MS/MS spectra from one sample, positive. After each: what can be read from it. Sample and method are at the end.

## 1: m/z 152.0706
+++, over 50%: [152.070 [C8H10NO2+ precursor] 110.060 [C6H8NO+ (C2H2O lost)] 95.050 [C6H7O+ (C2H3NO lost)]]
++, 15 to 50%: [125.060 [C7H9O2+ (HCN lost)] 111.081 111.044 [C6H7O2+ (C2H3N lost)]]
+, up to 15%: [135.080 130.982 123.965 111.969 111.064 109.959 109.065 [C7H9O+ (HNCO lost)] 107.960 107.086 107.049 [C7H7O+ (CH3NO lost)] 93.070 [C7H9+ (CHNO2 lost)] 93.034 [C6H5O+ (C2H5NO lost)] 83.050 [C5H7O+ (C3H3NO lost)] 81.070 [C6H9+ (C2HNO2 lost)] 81.034 [C5H5O+ (C3H5NO lost)] 79.055 [C6H7+ (C2H3NO2 lost)]]
Annotation?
Ion formula C8H10NO2+; adduct and structure open. Confidence 1.00. RT 0.6 min.

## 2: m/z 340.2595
+++, over 50%: [340.259 [C18H34N3O3+ precursor] 322.249 [C18H32N3O2+ (H2O lost)] 209.165 [C12H21N2O+]]
++, 15 to 50%: [323.252 227.175 [C12H23N2O2+] 114.092 [C6H12NO+] 96.081 [C6H10N+]]
+, up to 15%: [324.255 228.179 228.159 226.191 [C12H24N3O+] 210.168 113.108 [C6H13N2+]]
Annotation?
Ion formula C18H34N3O3+; adduct and structure open. Likely class: Lactams. Confidence 0.99. RT 2.0 min.

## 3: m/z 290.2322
+++, over 50%: [227.164 [C13H23O3+ (C2H9NO lost)] 209.153 [C13H21O2+ (C2H11NO2 lost)]]
++, 15 to 50%: [228.168 151.112 [C10H15O+] 127.112 [C8H15O+] 114.092 109.101 [C8H13+]]
+, up to 15%: [210.157 191.143 [C13H19O+ (C2H13NO3 lost)] 173.132 [C13H17+] 167.143 149.132 [C11H17+] 139.039 133.101 [C10H13+] 128.115 127.075 [C7H11O2+] 125.096 123.081 119.086 [C9H11+] 99.044 [C5H7O2+] 95.086 [C7H11+] 85.065 [C5H9O+]]
What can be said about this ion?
Ion formula C15H32NO4+; adduct and structure open. Confidence 0.96. RT 2.6 min.

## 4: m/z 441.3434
+++, over 50%: [114.092 [C6H12NO+]]
++, 15 to 50%: [441.343 [C23H45N4O4+ precursor] 227.175 [C12H23N2O2+]]
+, up to 15%: [424.315 423.332 [C23H43N4O3+ (H2O lost)] 357.286 [C18H37N4O3+ (C5H8O lost)] 341.240 340.258 339.276 [C18H35N4O2+] 244.202 [C12H26N3O2+] 228.159 [C12H22NO3+] 226.191 [C12H24N3O+] 209.166 [C12H21N2O+] 137.060 [C8H9O2+] 131.118 [C6H15N2O+] 125.096 115.095 113.107 109.065 [C7H9O+] 99.045 [C5H7O2+] 96.081 95.050 [C6H7O+]]
Identity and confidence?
Ion formula probably C23H45N4O4+. Confidence 0.68. RT 2.8 min.

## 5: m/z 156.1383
+++, over 50%: [125.003 97.065 [C6H9O+ (C3H9N lost)] 95.086 [C7H11+ (C2H7NO lost)] 85.065 [C5H9O+ (C4H9N lost)]]
++, 15 to 50%: [156.141 142.080 139.113 [C9H15O+ (NH3 lost)] 139.076 119.087 111.081 [C7H11O+ (C2H7N lost)] 110.106 110.073 109.101 [C8H13+ (CH5NO lost)] 106.992 105.035 99.081 [C6H11O+ (C3H7N lost)] 97.009 95.051 93.070 [C7H9+ (C2H9NO lost)] 83.087 81.071 [C6H9+ (C3H9NO lost)]]
+, up to 15%: [137.096]
Identity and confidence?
Ion formula C9H18NO+; adduct and structure open. Confidence 1.00. RT 2.9 min.

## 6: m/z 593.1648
+++, over 50%: [303.086 [C16H15O6+] 289.070 [C15H13O6+] 151.039 [C8H7O3+] 139.039 [C7H7O3+] 123.044 [C7H7O2+]]
++, 15 to 50%: [441.118 [C23H21O9+] 304.095 [C16H16O6+•] 301.071 [C16H13O6+] 291.086 [C15H15O6+] 181.050 [C9H9O4+] 165.055 [C9H9O3+] 114.092 89.060 [C4H9O2+]]
+, up to 15%: [442.122 290.074 285.076 [C16H13O5+] 193.050 [C10H9O4+] 163.039 [C9H7O3+] 152.043 147.046 145.086 [C7H13O3+] 133.086 [C6H13O3+]]
What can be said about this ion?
C31H29O12+; most likely C31H28O12 as [M+H]+. No structure assigned. Confidence 0.97. RT 3.0 min.
Chance of each structure for C31H28O12 [M+H]+: 8,8'-Methylenebiscatechin, Oc1ccc(C2Oc3c(Cc4c(O)cc(O)c5c4OC(c4ccc(O)c(O)c4)C(O)C5)c(O)cc(O)c3CC2O)cc1O, p=0.10 | Oc1ccc(C2Oc3cc(O)c(Cc4c(O)cc(O)c5c4OC(c4ccc(O)c(O)c4)C(O)C5)c(O)c3CC2O)cc1O, p=0.09 | Oc1ccc(C2Oc3cc(O)c(Cc4c(O)cc5c(c4O)CC(O)C(c4ccc(O)c(O)c4)O5)c(O)c3CC2O)cc1O, p=0.08 | none of these, p=0.73

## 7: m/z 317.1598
+++, over 50%: [299.149 [C15H23O6+ (H2O lost)] 189.112 [C9H17O4+] 169.086 [C9H13O3+] 125.096 111.044 [C6H7O2+] 97.102 [C7H13+]]
++, 15 to 50%: [280.141 259.130 255.159 [C14H23O4+ (CH2O3 lost)] 135.080 129.055 [C6H9O3+] 114.092 109.102 [C8H13+] 107.086 [C8H11+] 107.049 [C7H7O+] 101.060 [C5H9O2+] 99.045 [C5H7O2+] 97.065 [C6H9O+] 95.086 [C7H11+] 93.070 [C7H9+] 83.050 [C5H7O+] 81.071 [C6H9+]]
Annotation?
Ion formula C15H25O7+; adduct and structure open. Confidence 0.93. RT 3.1 min.

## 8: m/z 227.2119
+++, over 50%: [210.185 [C13H24NO+ (NH3 lost)]]
++, 15 to 50%: [211.188]
+, up to 15%: [227.212 [C13H27N2O+ precursor] 209.153 151.112 133.101 127.075 125.096 123.081 121.101 [C9H13+] 119.086 109.101 [C8H13+] 107.086 [C8H11+] 105.070 99.081 99.044 97.102 95.086 [C7H11+] 93.070 [C7H9+] 83.086 [C6H11+] 83.049 81.070 [C6H9+]]
What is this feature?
Ion formula C13H27N2O+; adduct and structure open. Confidence 0.95. RT 3.2 min.

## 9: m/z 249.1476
+++, over 50%: [249.150 [C15H21O3+ precursor]]
++, 15 to 50%: [175.112 [C12H15O+ (C3H6O2 lost)] 145.101 [C11H13+] 133.101 [C10H13+] 109.065 [C7H9O+] 107.086 [C8H11+] 105.070 [C8H9+] 99.044 95.086 [C7H11+] 93.070 [C7H9+] 85.065 81.071 [C6H9+]]
+, up to 15%: [233.157 173.132 [C13H17+ (C2H4O3 lost)] 147.117 [C11H15+] 131.086 [C10H11+] 125.097 123.081 121.101 [C9H13+] 119.086 [C9H11+] 109.102 [C8H13+] 95.050 [C6H7O+]]
Annotation?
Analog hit: Walleminone | C=C1CC(O)C(O)C(C)C(=O)CC2C1CC2(C)C | [M+H-H2O]+ | delta +13.9793 | +O -H2. Ion formula C15H21O3+. Treat the relationship as a lead only. RT 3.2 min.

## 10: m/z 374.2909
+++, over 50%: [311.221 [C18H31O4+ (C2H9NO lost)] 293.211 [C18H29O3+ (C2H11NO2 lost)] 211.169 [C13H23O2+] 114.092]
++, 15 to 50%: [312.225 294.214 275.200 [C18H27O2+ (C2H13NO3 lost)] 193.159 [C13H21O+] 189.130 175.148 [C13H19+] 155.107 [C9H15O2+] 127.112 [C8H15O+] 125.098 123.081 107.086 [C8H11+] 99.044 [C5H7O2+]]
+, up to 15%: [212.172 149.096 [C10H13O+] 133.101 [C10H13+] 109.102 [C8H13+] 105.070 [C8H9+] 85.065 [C5H9O+]]
Which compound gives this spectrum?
Ion formula C20H40NO5+; adduct and structure open. Confidence 0.93. RT 3.3 min.

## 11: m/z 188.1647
+++, over 50%: [171.138 [C10H19O2+ (NH3 lost)] 127.112 [C8H15O+ (C2H7NO lost)]]
++, 15 to 50%: [188.164 [C10H22NO2+ precursor] 170.154 [C10H20NO+ (H2O lost)] 109.102 [C8H13+ (C2H9NO2 lost)]]
+, up to 15%: [172.141 161.132 147.117 147.080 145.101 133.101 128.115 119.086 110.105 107.086 105.070 97.102 83.086 81.070]
What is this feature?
Ion formula C10H22NO2+; adduct and structure open. Confidence 0.99. RT 3.3 min.

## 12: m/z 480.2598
+++, over 50%: [114.092 107.049 [C7H7O+]]
++, 15 to 50%: [283.169 [C19H23O2+] 189.127 [C13H17O+] 140.143]
+, up to 15%: [480.262 [C25H38NO8+ precursor] 342.265 341.242 284.172 228.159 [C12H22NO3+] 209.165 190.130 147.080 [C10H11O+] 137.060 [C8H9O2+] 133.065 [C9H9O+] 125.096 123.117 [C9H15+] 108.053 96.081 95.086 [C7H11+] 85.029 [C4H5O2+] 81.071 [C6H9+]]
Identity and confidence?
Ion formula C25H38NO8+; adduct and structure open. Confidence 1.00. RT 3.4 min.

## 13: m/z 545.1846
+++, over 50%: [184.993 [C3H5O9+] 147.080 [C10H11O+]]
++, 15 to 50%: [307.169 [C21H23O2+] 289.158 [C21H21O+] 265.159 [C19H21O+] 239.143 [C17H19O+] 237.127 [C17H17O+] 223.112 [C16H15O+] 173.096 [C12H13O+] 171.083 121.065 [C8H9O+] 114.092 89.060 [C4H9O2+]]
+, up to 15%: [279.179 [C17H27OS+] 185.993 161.096 [C11H13O+] 148.084 135.082 133.086 [C6H13O3+] 125.096 107.086 [C8H11+] 95.050 [C6H7O+]]
What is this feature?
Prednisolone metasulfobenzoate, CC12C=CC(=O)C=C1CCC1C2C(O)CC2(C)C1CCC2(O)C(=O)COC(=O)c1cccc(S(=O)(=O)O)c1 or a close isomer (C28H32O9S, [M+H]+). Confidence 0.99. RT 3.6 min.
Chance of each structure for C28H32O9S [M+H]+: Prednisolone metasulfobenzoate, CC12C=CC(=O)C=C1CCC1C2C(O)CC2(C)C1CCC2(O)C(=O)COC(=O)c1cccc(S(=O)(=O)O)c1, p=0.48 | CC12C=CC(=O)C=C1CCC1C2C(O)CC2(C)C1CCC2(O)C(=O)COS(=O)(=O)c1cccc(C(=O)O)c1, p=0.05 | none of these, p=0.47

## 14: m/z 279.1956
+++, over 50%: [149.023 135.117 [C10H15+] 125.060 [C7H9O2+] 107.086 [C8H11+] 95.086 [C7H11+] 93.070 [C7H9+]]
++, 15 to 50%: [279.199 261.185 [C17H25O2+ (H2O lost)] 159.117 [C12H15+] 149.132 [C11H17+] 147.117 [C11H15+] 145.101 [C11H13+] 135.080 133.103 127.113 123.081 121.101 [C9H13+] 119.086 [C9H11+] 109.102 [C8H13+] 109.065 [C7H9O+] 105.070 [C8H9+] 81.070 [C6H9+]]
What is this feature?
Ion formula C17H27O3+; adduct and structure open. Confidence 0.99. RT 3.7 min.

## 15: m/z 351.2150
+++, over 50%: [351.214 [C18H32NaO5+ precursor]]
++, 15 to 50%: [107.086 [C8H11+] 99.044 [C5H7O2+] 95.086 [C7H11+]]
+, up to 15%: [333.211 151.112 [C10H15O+] 149.096 [C10H13O+] 147.117 [C11H15+] 145.101 [C11H13+] 137.096 [C9H13O+] 135.080 133.101 [C10H13+] 125.096 123.082 121.101 [C9H13+] 119.087 109.102 [C8H13+] 109.065 [C7H9O+] 95.050 [C6H7O+] 93.070 [C7H9+] 85.065 [C5H9O+] 81.071 [C6H9+]]
Which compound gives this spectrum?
Ion formula C18H32NaO5+; adduct and structure open. This ion alone may not settle the call. Confidence 0.92. RT 4.0 min.

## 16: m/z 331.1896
+++, over 50%: [331.191 [C20H27O4+ precursor] 203.107 [C13H15O2+]]
++, 15 to 50%: [204.110 167.070 [C9H11O3+] 137.060 [C8H9O2+]]
+, up to 15%: [313.217 313.181 [C20H25O3+ (H2O lost)] 285.185 [C19H25O2+ (CH2O2 lost)] 227.143 [C16H19O+] 215.106 [C14H15O2+] 171.080 [C12H11O+] 159.117 [C12H15+] 157.101 [C12H13+] 149.060 [C9H9O2+] 145.065 [C10H9O+] 121.101 [C9H13+] 109.101 [C8H13+] 107.086 [C8H11+] 99.045 [C5H7O2+] 95.086 [C7H11+] 93.070 [C7H9+] 81.070 [C6H9+]]
What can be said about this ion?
Ion formula C20H27O4+; adduct and structure open. Confidence 1.00. RT 4.0 min.

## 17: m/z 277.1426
+++, over 50%: [149.023 [C8H5O3+]]
+, up to 15%: [277.142 [C16H21O4+ precursor] 259.170 233.133 167.034 [C8H7O4+] 150.027 145.101 135.117 [C10H15+] 135.080 133.101 [C10H13+] 121.101 [C9H13+] 117.070 [C9H9+] 111.117 [C8H15+] 109.102 [C8H13+] 109.065 [C7H9O+] 107.086 [C8H11+] 105.070 [C8H9+] 95.086 [C7H11+] 93.070 [C7H9+] 91.055 [C7H7+] 81.070 [C6H9+] 79.055 [C6H7+]]
Best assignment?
Formula only (level 4): C16H20O4, [M+H]+. RT 4.2 min.

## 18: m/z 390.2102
+++, over 50%: [173.081 [C8H13O4+] 149.023 [C8H5O3+]]
++, 15 to 50%: [373.186 [C18H29O8+ (NH3 lost)] 155.070 [C8H11O3+]]
+, up to 15%: [374.189 227.127 174.085 167.034 [C8H7O4+] 150.027 133.103 129.055 [C6H9O3+] 125.096 111.044 [C6H7O2+] 109.101 109.065 107.086 [C8H11+] 101.060 [C5H9O2+] 99.045 95.086 [C7H11+] 93.070 83.050 81.070]
Best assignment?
C18H32NO8+; most likely C18H28O8 as [M+NH4]+. No structure assigned. Confidence 0.95. RT 4.3 min.

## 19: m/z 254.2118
+++, over 50%: [254.211 [C15H28NO2+ precursor] 135.117 [C10H15+] 121.101 [C9H13+] 109.101 [C8H13+] 107.086 [C8H11+] 95.086 [C7H11+] 93.070 [C7H9+] 81.071 [C6H9+]]
++, 15 to 50%: [237.184 [C15H25O2+ (NH3 lost)] 208.206 [C14H26N+ (CH2O2 lost)] 195.175 [C13H23O+ (C2H5NO lost)] 195.138 [C12H19O2+ (C3H9N lost)] 191.179 [C14H23+ (CH5NO2 lost)] 151.112 [C10H15O+] 137.096 [C9H13O+] 127.112 [C8H15O+] 123.117 [C9H15+] 111.081 [C7H11O+] 99.081 [C6H11O+] 97.102 [C7H13+] 97.065 [C6H9O+] 83.086 [C6H11+]]
Annotation?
Ion formula C15H28NO2+; adduct and structure open. Confidence 1.00. RT 4.4 min.

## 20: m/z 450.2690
+++, over 50%: [245.138 [C12H21O5+] 227.131 [C15H17NO+•] 189.112 [C9H17O4+] 125.096]
++, 15 to 50%: [450.267 [C21H40NO9+ precursor] 415.233 [C21H35O8+ (H2O + NH3 lost)] 246.142 228.131 149.096 [C10H13O+] 135.081 127.112 [C8H15O+] 121.101 [C9H13+] 121.041 113.061 109.102 [C8H13+] 107.086 [C8H11+] 97.102 [C7H13+] 97.066 95.086 [C7H11+] 93.070 [C7H9+] 81.070 [C6H9+]]
+, up to 15%: [119.087]
What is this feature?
Ion formula C21H40NO9+; adduct and structure open. Confidence 1.00. RT 4.5 min.

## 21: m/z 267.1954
+++, over 50%: [267.196 [C16H27O3+ precursor] 249.185 [C16H25O2+ (H2O lost)] 81.070 [C6H9+]]
++, 15 to 50%: [251.200 250.192 225.185 151.112 [C10H15O+] 135.117 [C10H15+] 133.103 121.103 119.087 109.101 [C8H13+] 109.065 [C7H9O+] 107.087 105.070 [C8H9+] 99.081 99.044 97.066 95.086 [C7H11+] 93.070 [C7H9+] 83.086 [C6H11+] 79.055 [C6H7+]]
Best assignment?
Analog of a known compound (CC1=C(CCC(C)CC(=O)O)C2(C)CCCC(C)(C)C2C(=O)C1); mass difference -54.0470, -C4H6. Likely C16H26O3, observed as [M+H]+. The formula is firmer than the structure. RT 4.7 min.

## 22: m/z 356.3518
+++, over 50%: [356.352 [C22H46NO2+ precursor] 153.127 [C10H17O+] 97.065 [C6H9O+]]
++, 15 to 50%: [171.138 [C10H19O2+] 125.096 109.101 [C8H13+] 107.086 [C8H11+] 95.086 [C7H11+] 93.070 [C7H9+] 81.070 [C6H9+]]
+, up to 15%: [186.224 170.154 [C10H20NO+] 155.145 151.111 [C10H15O+] 135.119 133.101 [C10H13+] 123.081 121.103 119.087 97.102 [C7H13+] 85.065 [C5H9O+] 83.086 [C6H11+]]
What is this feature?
Ion formula C22H46NO2+; adduct and structure open. Confidence 0.98. RT 4.8 min.

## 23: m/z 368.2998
+++, over 50%: [133.086 [C6H13O3+] 89.060 [C4H9O2+]]
++, 15 to 50%: [351.274 [C18H39O6+ (NH3 lost)] 239.149 [C10H23O6+] 189.112 [C9H17O4+] 125.096 107.086 [C8H11+] 97.102 [C7H13+] 95.087 81.070 [C6H9+]]
+, up to 15%: [352.278 293.211 266.248 [C17H32NO+] 201.188 177.112 [C8H17O4+] 153.091 [C9H13O2+] 135.117 [C10H15+] 121.102 [C9H13+] 109.102 [C8H13+] 93.070 [C7H9+] 83.087 79.055 [C6H7+]]
Annotation?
C18H42NO6+; most likely C18H38O6 as [M+NH4]+. No structure assigned. Confidence 0.97. RT 4.8 min.
Chance of each structure for C18H38O6 [M+NH4]+: 3,6,9,12,15-Pentaoxatricosan-1-ol, CCCCCCCCOCCOCCOCCOCCOCCO, p=0.36 | none of these, p=0.64

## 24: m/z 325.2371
+++, over 50%: [109.101 [C8H13+] 95.086 [C7H11+] 93.070 [C7H9+] 81.070 [C6H9+]]
++, 15 to 50%: [325.237 [C19H33O4+ precursor] 307.232 205.195 149.132 [C11H17+] 135.117 [C10H15+] 133.101 [C10H13+] 129.055 125.096 123.117 [C9H15+] 121.101 [C9H13+] 119.086 [C9H11+] 119.034 111.082 107.086 [C8H11+] 97.102 [C7H13+] 97.065 [C6H9O+] 83.086 [C6H11+] 79.055 [C6H7+]]
Annotation?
Level 3: related to FA 18:2;O, with +CO (+27.9949 Da). Formula C19H32O4, [M+H]+. The formula is firmer than the structure. RT 5.1 min.

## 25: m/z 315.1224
+++, over 50%: [149.060 [C9H9O2+]]
++, 15 to 50%: [105.034 [C7H5O+]]
+, up to 15%: [187.112 [C13H15O+] 150.063]
Which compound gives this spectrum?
Ion formula C18H19O5+; adduct and structure open. Confidence 1.00. RT 5.2 min.

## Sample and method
Listed for the study as a whole: Homo sapiens, environmental samples
Acquired on: Orbitrap (Q-Exactive)
Study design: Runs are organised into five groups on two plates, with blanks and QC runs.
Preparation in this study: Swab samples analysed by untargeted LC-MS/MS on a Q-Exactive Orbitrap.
Material: swab
